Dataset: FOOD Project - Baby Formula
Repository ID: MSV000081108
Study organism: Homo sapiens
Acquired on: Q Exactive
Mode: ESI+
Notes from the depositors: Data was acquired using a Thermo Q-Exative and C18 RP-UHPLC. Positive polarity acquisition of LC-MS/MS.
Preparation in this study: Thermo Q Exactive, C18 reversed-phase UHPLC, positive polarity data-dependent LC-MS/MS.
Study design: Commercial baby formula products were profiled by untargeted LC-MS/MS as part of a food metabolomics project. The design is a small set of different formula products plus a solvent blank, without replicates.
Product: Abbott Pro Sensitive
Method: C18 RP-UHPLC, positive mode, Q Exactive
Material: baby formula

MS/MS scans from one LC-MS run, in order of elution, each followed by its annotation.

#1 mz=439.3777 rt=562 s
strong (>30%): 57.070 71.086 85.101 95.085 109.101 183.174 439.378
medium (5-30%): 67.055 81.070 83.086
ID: Likely formula C27H52O5 ([M+H-H2O]+, ion C27H51O4+). Likely class: Glycerolipids. Confidence 0.93.
Assigned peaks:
439.378 C27H51O4+ (precursor)
183.174 C12H23O+
109.101 C8H13+
95.085 C7H11+
85.101 C6H13+
83.086 C6H11+
81.070 C6H9+
71.086 C5H11+
67.055 C5H7+
57.070 C4H9+

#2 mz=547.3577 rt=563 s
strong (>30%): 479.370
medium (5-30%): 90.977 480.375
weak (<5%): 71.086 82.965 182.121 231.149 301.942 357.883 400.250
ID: Unassigned.

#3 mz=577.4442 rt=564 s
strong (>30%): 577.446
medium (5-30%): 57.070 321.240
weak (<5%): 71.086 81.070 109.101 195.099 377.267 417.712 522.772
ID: Likely formula C33H62O6 ([M+Na]+, ion C33H62NaO6+). Confidence 0.97.
Assigned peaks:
577.446 C33H62NaO6+ (precursor)
377.267 C21H38NaO4+
321.240 C18H34NaO3+
195.099 C9H16NaO3+
109.101 C8H13+
81.070 C6H9+
71.086 C5H11+
57.070 C4H9+
